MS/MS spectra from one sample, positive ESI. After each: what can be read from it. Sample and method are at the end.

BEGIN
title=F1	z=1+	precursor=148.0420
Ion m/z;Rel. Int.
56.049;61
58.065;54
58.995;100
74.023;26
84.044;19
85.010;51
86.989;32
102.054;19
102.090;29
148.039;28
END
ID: Composition C5H10NO2S+; not identified further. Elutes at 124 s.
Peaks:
102.054: C4H8NO2+ loss of CH2S
86.989: C3H3OS+ loss of C2H7NO
85.010: C4H5S+ loss of CH5NO2
84.044: C4H6NO+ loss of CH4OS
74.023: C2H4NO2+ loss of C3H6S
58.995: C2H3S+ loss of C3H7NO2
58.065: C3H8N+ loss of C2H2O2S
56.049: C3H6N+ loss of C2H4O2S

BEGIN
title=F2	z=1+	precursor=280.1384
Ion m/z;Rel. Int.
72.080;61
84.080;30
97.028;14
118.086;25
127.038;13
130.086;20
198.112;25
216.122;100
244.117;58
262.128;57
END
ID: C11H22NO7+; most likely C11H21NO7 as [M+H]+. No structure assigned. Class: Carboxylic acids and derivatives. Elutes at 109 s.
Candidates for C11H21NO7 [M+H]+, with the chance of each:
CC(C)C(NC(C=O)C(O)C(O)C(O)CO)C(=O)O 15%
N-(1-deoxy-fructopyranos-1-yl)-valine betaine, CC(C)C(NCC1(O)OCC(O)C(O)C1O)C(=O)O 10%
CC(C)C(NCC(=O)C(O)C(O)C(O)CO)C(=O)O 7%
N-(1-Deoxy-1-fructosyl)valine, CC(C)C(NCC1(O)OC(CO)C(O)C1O)C(=O)O 5%
CC(C)C(NC1OC(CO)C(O)C(O)C1O)C(=O)O 4%
something else 59%
Peaks:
216.122: C10H18NO4+ loss of CH2O2 + H2O
198.112: C10H16NO3+ loss of CH6O4
130.086: C6H12NO2+
127.038: C6H7O3+
118.086: C5H12NO2+
97.028: C5H5O2+
84.080: C5H10N+
72.080: C4H10N+

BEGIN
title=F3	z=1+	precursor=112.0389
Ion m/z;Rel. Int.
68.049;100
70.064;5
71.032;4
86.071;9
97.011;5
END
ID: C5H6NO2+; most likely C5H5NO2 as [M+H]+. No structure assigned. Elutes at 110 s.
Candidates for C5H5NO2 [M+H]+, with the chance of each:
OC(O)=C1C=CN=C1 (in silico) 7%
Pyrrole-2-carboxylic acid, O=C(O)c1ccc[nH]1 5%
6-methylidene-3H-1,3-oxazin-2-one, C=C1C=CNC(=O)O1 3%
2H-oxazepin-7-one, O=C1C=CC=CNO1 3%
something else 82%
Peaks:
68.049: C4H6N+ loss of CO2

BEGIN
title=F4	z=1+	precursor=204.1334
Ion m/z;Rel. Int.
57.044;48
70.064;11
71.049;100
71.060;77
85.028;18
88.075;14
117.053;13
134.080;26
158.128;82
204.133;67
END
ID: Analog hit: Symmetric dimethylarginine | CN=C(NC)NCCCC(N)C(=O)O | [M+H]+ | delta +0.9840 | +O -HN. That gives C8H17N3O3 ([M+H]+). The formula is firmer than the structure. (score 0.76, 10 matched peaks). Elutes at 181 s.
Peaks:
204.133: C8H18N3O3+ (precursor)
158.128: C7H16N3O+ loss of CH2O2
134.080: C5H12NO3+ loss of C3H6N2
117.053: C5H9O3+ loss of C3H9N3
88.075: C4H10NO+
71.060: C3H7N2+
71.049: C4H7O+
70.064: C4H8N+
57.044: C2H5N2+

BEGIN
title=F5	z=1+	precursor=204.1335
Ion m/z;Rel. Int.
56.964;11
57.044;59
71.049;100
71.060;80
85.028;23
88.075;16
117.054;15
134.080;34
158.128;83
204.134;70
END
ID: C8H18N3O3+; most likely C8H17N3O3 as [M+H]+. No structure assigned. Elutes at 203 s.
Candidates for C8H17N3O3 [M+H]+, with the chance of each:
CN=C(NC)NCCCC(O)C(=O)O (in silico) 19%
something else 81%
Peaks:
204.134: C8H18N3O3+ (precursor)
158.128: C7H16N3O+ loss of CH2O2
134.080: C5H12NO3+ loss of C3H6N2
117.054: C5H9O3+ loss of C3H9N3
88.075: C4H10NO+
85.028: C4H5O2+
71.060: C3H7N2+
71.049: C4H7O+
57.044: C2H5N2+

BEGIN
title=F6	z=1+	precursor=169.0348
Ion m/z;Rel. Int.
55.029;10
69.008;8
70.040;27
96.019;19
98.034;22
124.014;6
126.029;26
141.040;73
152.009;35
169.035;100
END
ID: Neutral formula C5H4N4O3 ([M+H]+); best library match Uric acid, SMILES O=c1[nH]c(=O)c2[nH]c(=O)[nH]c2[nH]1. Elutes at 112 s.
Peaks:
169.035: C5H5N4O3+ (precursor)
141.040: C4H5N4O2+ loss of CO
126.029: C4H4N3O2+ loss of HNCO
124.014: C4H2N3O2+ loss of CH3NO
98.034: C3H4N3O+ loss of C2HNO2
96.019: C3H2N3O+ loss of C2H3NO2
69.008: C2HN2O+
55.029: C2H3N2+

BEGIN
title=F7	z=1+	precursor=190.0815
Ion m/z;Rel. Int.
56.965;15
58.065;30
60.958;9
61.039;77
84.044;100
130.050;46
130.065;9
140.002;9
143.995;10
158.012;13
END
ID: C6H12N3O4+; most likely C6H11N3O4 as [M+H]+. No structure assigned. Class: Carboxylic acids and derivatives. Elutes at 119 s.
Candidates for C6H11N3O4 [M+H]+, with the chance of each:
2-amino-5-(carbamoylamino)-5-oxopentanoic acid, NC(=O)NC(=O)CCC(N)C(=O)O 48%
5-amino-2-(carbamoylamino)-5-oxopentanoic acid, NC(=O)CCC(NC(N)=O)C(=O)O 5%
something else 47%
Peaks:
130.050: C5H8NO3+ loss of CH4N2O
84.044: C4H6NO+
58.065: C3H8N+

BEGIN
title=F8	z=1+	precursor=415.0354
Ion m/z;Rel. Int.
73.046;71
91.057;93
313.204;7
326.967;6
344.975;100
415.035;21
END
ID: Unknown. Elutes at 140 s.

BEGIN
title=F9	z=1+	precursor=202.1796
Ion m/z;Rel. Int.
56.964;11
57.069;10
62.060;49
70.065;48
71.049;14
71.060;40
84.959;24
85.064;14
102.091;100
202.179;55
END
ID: C11H24NO2+; most likely C11H23NO2 as [M+H]+. No structure assigned. Elutes at 113 s.
Candidates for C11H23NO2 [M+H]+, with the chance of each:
4-Hydroxy-1-(2-hydroxyethyl)-2,2,6,6-tetramethylpiperidine, CC1(C)CC(O)CC(C)(C)N1CCO 14%
1-(2-hydroxyethyl)-2,2,5,5-tetramethylpiperidin-4-ol, CC1(C)CN(CCO)C(C)(C)CC1O 9%
1-hydroxy-2,2,6-trimethyl-6-propylpiperidin-4-ol, CCCC1(C)CC(O)CC(C)(C)N1O 8%
1-(1-hydroxyethyl)-2,2,6,6-tetramethylpiperidin-4-ol, CC(O)N1C(C)(C)CC(O)CC1(C)C 7%
2,2-diethyl-1-hydroxy-6,6-dimethylpiperidin-4-ol, CCC1(CC)CC(O)CC(C)(C)N1O 4%
something else 58%
Peaks:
202.179: C11H24NO2+ (precursor)
102.091: C5H12NO+
85.064: C5H9O+
71.049: C4H7O+
70.065: C4H8N+
62.060: C2H8NO+
57.069: C4H9+

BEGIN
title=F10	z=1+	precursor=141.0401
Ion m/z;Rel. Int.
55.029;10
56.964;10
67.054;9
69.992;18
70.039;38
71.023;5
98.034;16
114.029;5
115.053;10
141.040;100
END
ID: Composition C4H5N4O2+; not identified further. Possibly formed in the source. Elutes at 137 s.
Peaks:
141.040: C4H5N4O2+ (precursor)
114.029: C3H4N3O2+ loss of HCN
98.034: C3H4N3O+ loss of HNCO
71.023: C2H3N2O+ loss of C2H2N2O
69.992: C2NO2+ loss of C2H5N3
55.029: C2H3N2+ loss of C2H2N2O2

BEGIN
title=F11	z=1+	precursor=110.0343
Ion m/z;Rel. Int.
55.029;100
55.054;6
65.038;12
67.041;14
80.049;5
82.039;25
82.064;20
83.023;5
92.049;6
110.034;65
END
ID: C4H4N3O+; most likely C4H3N3O as [M+H]+. No structure assigned. Elutes at 170 s.
Peaks:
110.034: C4H4N3O+ (precursor)
83.023: C3H3N2O+ loss of HCN
82.039: C3H4N3+ loss of CO
55.029: C2H3N2+ loss of C2HNO

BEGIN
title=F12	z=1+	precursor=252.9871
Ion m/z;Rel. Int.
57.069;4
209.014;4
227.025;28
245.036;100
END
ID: Unassigned. Elutes at 137 s.

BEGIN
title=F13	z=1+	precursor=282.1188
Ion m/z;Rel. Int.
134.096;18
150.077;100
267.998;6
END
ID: Composition C11H16N5O4+; not identified further. Class: Purine nucleosides. Elutes at 147 s.
Peaks:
150.077: C6H8N5+
134.096: C9H12N+

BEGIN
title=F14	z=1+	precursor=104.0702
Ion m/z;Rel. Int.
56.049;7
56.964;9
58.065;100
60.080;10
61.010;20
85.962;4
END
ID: C4H10NO2+; most likely C4H9NO2 as [M+H]+. No structure assigned. Elutes at 123 s.
Candidates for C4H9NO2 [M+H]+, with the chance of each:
2-aminobutyric acid, CCC(N)C(=O)O 10%
N-Ethylglycine, CCNCC(=O)O 3%
Dimethylglycine, CN(C)CC(=O)O 3%
something else 84%
Peaks:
60.080: C3H10N+ loss of CO2
58.065: C3H8N+ loss of CH2O2
56.049: C3H6N+ loss of CH4O2

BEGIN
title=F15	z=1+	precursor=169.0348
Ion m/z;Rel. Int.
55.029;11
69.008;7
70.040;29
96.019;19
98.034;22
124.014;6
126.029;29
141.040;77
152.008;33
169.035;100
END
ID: Level 2: Uric acid | C5H4N4O3 | [M+H]+ | O=c1[nH]c(=O)c2[nH]c(=O)[nH]c2[nH]1. Elutes at 136 s.
Peaks:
169.035: C5H5N4O3+ (precursor)
141.040: C4H5N4O2+ loss of CO
126.029: C4H4N3O2+ loss of HNCO
124.014: C4H2N3O2+ loss of CH3NO
98.034: C3H4N3O+ loss of C2HNO2
96.019: C3H2N3O+ loss of C2H3NO2
69.008: C2HN2O+
55.029: C2H3N2+

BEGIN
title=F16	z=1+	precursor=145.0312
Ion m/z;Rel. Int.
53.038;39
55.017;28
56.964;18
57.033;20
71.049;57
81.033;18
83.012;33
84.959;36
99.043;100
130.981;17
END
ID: Composition C6H9O2S+; not identified further. Another ion of the same compound would help confirm this. Elutes at 197 s.
Peaks:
99.043: C5H7O2+ loss of CH2S
83.012: C4H3O2+ loss of C2H6S
81.033: C5H5O+ loss of CH4OS
71.049: C4H7O+ loss of C2H2OS
57.033: C3H5O+ loss of C3H4OS
55.017: C3H3O+ loss of C3H6OS
53.038: C4H5+ loss of C2H4O2S

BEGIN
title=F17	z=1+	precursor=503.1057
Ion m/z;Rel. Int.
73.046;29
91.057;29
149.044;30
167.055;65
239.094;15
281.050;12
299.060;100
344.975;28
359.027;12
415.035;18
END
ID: Unassigned. Elutes at 159 s.

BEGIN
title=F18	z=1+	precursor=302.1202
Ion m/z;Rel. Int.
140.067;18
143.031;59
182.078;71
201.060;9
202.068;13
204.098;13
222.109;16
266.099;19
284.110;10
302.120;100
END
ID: C11H21NNaO7+; most likely C11H21NO7 as [M+Na]+. No structure assigned. Elutes at 110 s.
Candidates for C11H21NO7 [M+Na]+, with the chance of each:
CC(C)C(NC(C=O)C(O)C(O)C(O)CO)C(=O)O 13%
N-(1-deoxy-fructopyranos-1-yl)-valine betaine, CC(C)C(NCC1(O)OCC(O)C(O)C1O)C(=O)O 5%
something else 82%
Peaks:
302.120: C11H21NNaO7+ (precursor)
222.109: C10H17NNaO3+ loss of CH4O4
202.068: C6H13NNaO5+
182.078: C7H13NNaO3+
143.031: C4H8NaO4+
140.067: C5H11NNaO2+

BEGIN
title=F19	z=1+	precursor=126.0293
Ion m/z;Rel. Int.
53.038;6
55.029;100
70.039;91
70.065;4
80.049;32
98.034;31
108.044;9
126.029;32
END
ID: Composition C4H4N3O2+; not identified further. Possibly formed in the source. Elutes at 137 s.
Peaks:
126.029: C4H4N3O2+ (precursor)
98.034: C3H4N3O+ loss of CO
55.029: C2H3N2+ loss of C2HNO2

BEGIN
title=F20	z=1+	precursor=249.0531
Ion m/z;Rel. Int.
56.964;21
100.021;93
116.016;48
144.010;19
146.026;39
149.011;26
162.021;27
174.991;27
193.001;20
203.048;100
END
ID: C8H13N2O5S+; most likely C8H12N2O5S as [M+H]+. No structure assigned. Class: Carboxylic acids and derivatives. Elutes at 153 s.
Candidates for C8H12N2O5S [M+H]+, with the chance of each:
CC1(C(=O)O)NC(C(=O)NCC(=O)O)CS1 (in silico) 17%
O=C(O)CNC(=O)C1CSCC(C(=O)O)N1 (in silico) 3%
something else 80%
Peaks:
203.048: C7H11N2O3S+ loss of CH2O2
162.021: C5H8NO3S+ loss of C3H5NO2
146.026: C5H8NO2S+
144.010: C5H6NO2S+
116.016: C4H6NOS+
100.021: C4H6NS+

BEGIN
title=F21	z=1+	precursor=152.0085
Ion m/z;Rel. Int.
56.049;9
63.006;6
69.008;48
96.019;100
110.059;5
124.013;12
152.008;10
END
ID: Composition C5H2N3O3+; not identified further. Another ion of the same compound would help confirm this. Elutes at 113 s.
Peaks:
152.008: C5H2N3O3+ (precursor)
124.013: C4H2N3O2+ loss of CO
96.019: C3H2N3O+ loss of C2O2
69.008: C2HN2O+ loss of C3HNO2

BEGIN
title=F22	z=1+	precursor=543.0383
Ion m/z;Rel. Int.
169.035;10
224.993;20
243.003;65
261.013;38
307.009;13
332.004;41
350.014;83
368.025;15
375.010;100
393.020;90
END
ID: No confident match or formula. Elutes at 112 s.

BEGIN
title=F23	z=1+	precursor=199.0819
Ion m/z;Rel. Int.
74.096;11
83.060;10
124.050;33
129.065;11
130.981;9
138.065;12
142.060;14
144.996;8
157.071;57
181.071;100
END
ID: C7H11N4O3+; most likely C7H10N4O3 as [M+H]+. No structure assigned. Class: Organonitrogen compounds. Elutes at 109 s.
Candidates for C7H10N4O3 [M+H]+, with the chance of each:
5-Acetylamino-6-amino-3-methyluracil, CC(=O)Nc1c(N)[nH]c(=O)n(C)c1=O 30%
6-amino-5[N-methylformylamino]-1-methyluracil, CC(=O)Nc1c(O)nc(=O)n(C)c1N 5%
2-hydroxy-1,7-dimethyl-3,9-dihydro-2H-purine-6,8-dione, CN1C(=O)c2c([nH]c(=O)n2C)NC1O 4%
something else 61%
Peaks:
181.071: C7H9N4O2+ loss of H2O
157.071: C5H9N4O2+ loss of C2H2O
142.060: C5H8N3O2+ loss of C2H3NO
138.065: C6H8N3O+ loss of CH3NO2
129.065: C5H9N2O2+ loss of C2H2N2O
124.050: C5H6N3O+ loss of C2H5NO2
83.060: C4H7N2+

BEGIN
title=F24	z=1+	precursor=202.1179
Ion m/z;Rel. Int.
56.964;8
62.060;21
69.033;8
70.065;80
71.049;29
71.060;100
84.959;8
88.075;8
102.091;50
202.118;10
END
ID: Composition C8H16N3O3+; not identified further. Elutes at 191 s.
Candidates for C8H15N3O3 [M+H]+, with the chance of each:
2-Oxo-5-(3,3-dimethylguanidine-1-yl)pentanoic acid, CN(C)C(N)=NCCCC(=O)C(=O)O 32%
5-(3,3'-dimethylguanidino)-2-oxopentanoate, CN=C(NC)NCCCC(=O)C(=O)O 30%
something else 38%
Peaks:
202.118: C8H16N3O3+ (precursor)
102.091: C5H12NO+
88.075: C4H10NO+
71.060: C3H7N2+
71.049: C4H7O+
70.065: C4H8N+
69.033: C4H5O+
62.060: C2H8NO+

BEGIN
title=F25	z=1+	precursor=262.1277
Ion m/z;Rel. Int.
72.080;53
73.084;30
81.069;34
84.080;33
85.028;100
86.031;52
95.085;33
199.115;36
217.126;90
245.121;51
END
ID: Level 3: CAR 4:1;O2 | C11H19NO6 | [M+H]+. Only the carbons, unsaturation and extra oxygens of the chain are known. Elutes at 111 s.
Peaks:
95.085: C7H11+
85.028: C4H5O2+
84.080: C5H10N+
81.069: C6H9+
72.080: C4H10N+

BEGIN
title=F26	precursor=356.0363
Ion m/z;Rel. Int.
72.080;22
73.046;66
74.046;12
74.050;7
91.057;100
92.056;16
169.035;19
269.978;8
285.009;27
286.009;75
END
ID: Not annotated. Elutes at 140 s.

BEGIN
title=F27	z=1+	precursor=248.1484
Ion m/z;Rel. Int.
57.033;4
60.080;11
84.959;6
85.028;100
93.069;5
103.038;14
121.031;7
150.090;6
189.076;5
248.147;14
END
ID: Lipid: CAR 4:0;O (C11H21NO5, [M+H]+). The places of the oxygens and of any double bond are not determined. Elutes at 130 s.
Peaks:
248.147: C11H22NO5+ (precursor)
150.090: C9H12NO+ loss of C2H10O4
103.038: C4H7O3+
93.069: C7H9+
85.028: C4H5O2+
60.080: C3H10N+
57.033: C3H5O+

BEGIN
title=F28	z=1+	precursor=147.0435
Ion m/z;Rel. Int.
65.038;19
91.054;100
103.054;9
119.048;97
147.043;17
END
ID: Composition C9H7O2+; not identified further. Possibly formed in the source. Elutes at 185 s.
Peaks:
147.043: C9H7O2+ (precursor)
119.048: C8H7O+ loss of CO
103.054: C8H7+ loss of CO2
91.054: C7H7+ loss of C2O2
65.038: C5H5+ loss of C4H2O2

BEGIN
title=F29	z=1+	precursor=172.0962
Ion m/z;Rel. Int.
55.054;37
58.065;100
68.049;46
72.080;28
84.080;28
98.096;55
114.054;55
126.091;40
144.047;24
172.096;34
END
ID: C8H14NO3+; most likely C8H13NO3 as [M+H]+. No structure assigned. Elutes at 111 s.
Peaks:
172.096: C8H14NO3+ (precursor)
126.091: C7H12NO+ loss of CH2O2
114.054: C5H8NO2+ loss of C3H6O
98.096: C6H12N+ loss of C2H2O3
84.080: C5H10N+ loss of C3H4O3
72.080: C4H10N+
68.049: C4H6N+
58.065: C3H8N+
55.054: C4H7+

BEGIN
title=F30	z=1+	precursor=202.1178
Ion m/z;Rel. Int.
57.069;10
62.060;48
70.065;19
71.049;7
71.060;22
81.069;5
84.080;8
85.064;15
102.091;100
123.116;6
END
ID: Composition C8H16N3O3+; not identified further. Elutes at 168 s.
Peaks:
102.091: C5H12NO+
85.064: C5H9O+
84.080: C5H10N+
81.069: C6H9+
71.060: C3H7N2+
71.049: C4H7O+
70.065: C4H8N+
62.060: C2H8NO+
57.069: C4H9+

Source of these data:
Source: Homo sapiens
MS platform: Orbitrap Fusion Lumos
Preparation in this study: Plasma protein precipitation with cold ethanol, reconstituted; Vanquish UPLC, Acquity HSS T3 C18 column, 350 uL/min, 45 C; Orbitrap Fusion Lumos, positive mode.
Extract: cold ethanol protein precipitation
Method: C18 HSS T3, positive mode
Material: plasma (NIST RM 8231 suite)
Group: suite 2 material C
Data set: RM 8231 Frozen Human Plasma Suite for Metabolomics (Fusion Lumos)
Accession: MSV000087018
